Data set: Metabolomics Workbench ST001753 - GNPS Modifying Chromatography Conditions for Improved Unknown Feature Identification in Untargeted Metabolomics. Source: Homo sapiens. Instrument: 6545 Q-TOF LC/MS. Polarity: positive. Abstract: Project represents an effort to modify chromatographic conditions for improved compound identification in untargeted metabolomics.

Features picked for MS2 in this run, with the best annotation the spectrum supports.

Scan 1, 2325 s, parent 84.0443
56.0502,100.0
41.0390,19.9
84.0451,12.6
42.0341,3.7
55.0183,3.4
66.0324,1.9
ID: Ion formula C4H6NO+; adduct and structure open. (p = 1.00).
Peak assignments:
84.0451 = C4H6NO+ (precursor)
56.0502 = C3H6N+ (loss of CO)
41.0390 = C3H5+ (loss of HNCO)

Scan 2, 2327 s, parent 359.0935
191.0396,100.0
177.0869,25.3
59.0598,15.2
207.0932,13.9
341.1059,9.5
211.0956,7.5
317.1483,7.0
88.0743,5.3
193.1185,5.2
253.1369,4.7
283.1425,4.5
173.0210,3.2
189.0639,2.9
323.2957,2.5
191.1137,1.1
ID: Not annotated.

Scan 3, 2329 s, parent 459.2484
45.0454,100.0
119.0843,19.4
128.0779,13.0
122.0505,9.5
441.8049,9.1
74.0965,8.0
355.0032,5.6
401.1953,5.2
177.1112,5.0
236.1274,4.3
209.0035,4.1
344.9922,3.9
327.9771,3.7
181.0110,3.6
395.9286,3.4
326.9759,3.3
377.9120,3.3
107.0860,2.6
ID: Not annotated.

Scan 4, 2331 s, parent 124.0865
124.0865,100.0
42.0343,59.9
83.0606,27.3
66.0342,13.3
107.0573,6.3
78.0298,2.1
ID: Ion formula C6H10N3+; adduct and structure open. (p = 1.00).
Peak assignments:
124.0865 = C6H10N3+ (precursor)
83.0606 = C4H7N2+ (loss of C2H3N)
66.0342 = C4H4N+ (loss of C2H6N2)
42.0343 = C2H4N+ (loss of C4H6N2)

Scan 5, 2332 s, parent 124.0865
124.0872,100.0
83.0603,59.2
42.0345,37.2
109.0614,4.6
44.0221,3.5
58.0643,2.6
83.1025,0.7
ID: Ion formula C6H10N3+; adduct and structure open. (p = 0.98).
Peak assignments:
124.0872 = C6H10N3+ (precursor)
83.0603 = C4H7N2+ (loss of C2H3N)
58.0643 = C3H8N+ (loss of C3H2N2)
42.0345 = C2H4N+ (loss of C4H6N2)

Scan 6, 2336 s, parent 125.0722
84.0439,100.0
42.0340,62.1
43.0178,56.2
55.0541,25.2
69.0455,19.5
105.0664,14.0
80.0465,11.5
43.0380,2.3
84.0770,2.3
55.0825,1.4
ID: Ion formula C6H9N2O+; adduct and structure open. (p = 0.91).
Peak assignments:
84.0439 = C4H6NO+ (loss of C2H3N)
69.0455 = C3H5N2+ (loss of C3H4O)
55.0541 = C4H7+ (loss of C2H2N2O)
43.0178 = C2H3O+ (loss of C4H6N2)
42.0340 = C2H4N+ (loss of C4H5NO)

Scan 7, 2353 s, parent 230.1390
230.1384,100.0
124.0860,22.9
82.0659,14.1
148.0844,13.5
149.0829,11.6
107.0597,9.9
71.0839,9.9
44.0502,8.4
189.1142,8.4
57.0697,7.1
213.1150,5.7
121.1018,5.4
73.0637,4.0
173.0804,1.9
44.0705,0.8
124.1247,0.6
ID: Ion formula C12H16N5+; adduct and structure open. Likely class: Diazines. (p = 0.94).
Peak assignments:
230.1384 = C12H16N5+ (precursor)
189.1142 = C10H13N4+ (loss of C2H3N)
124.0860 = C6H10N3+
121.1018 = C9H13+
107.0597 = C6H7N2+
82.0659 = C5H8N+
57.0697 = C4H9+
44.0502 = C2H6N+

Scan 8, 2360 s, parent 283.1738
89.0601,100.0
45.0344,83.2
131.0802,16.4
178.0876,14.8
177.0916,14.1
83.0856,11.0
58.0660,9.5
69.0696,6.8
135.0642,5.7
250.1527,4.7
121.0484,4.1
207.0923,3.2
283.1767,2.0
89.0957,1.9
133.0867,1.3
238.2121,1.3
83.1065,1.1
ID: Hexaethylene glycol, OCCOCCOCCOCCOCCOCCO; C12H26O7, [M+H]+. No standard was run. Likely class: Organooxygen compounds. (p = 0.92).
Peak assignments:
283.1767 = C12H27O7+ (precursor)
135.0642 = C5H11O4+
121.0484 = C4H9O4+
89.0601 = C4H9O2+ (piece *CCOCCO)
83.0856 = C6H11+
69.0696 = C5H9+
45.0344 = C2H5O+
Ranked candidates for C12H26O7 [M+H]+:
Hexaethylene glycol, OCCOCCOCCOCCOCCOCCO, p=92%
not listed, p=8%
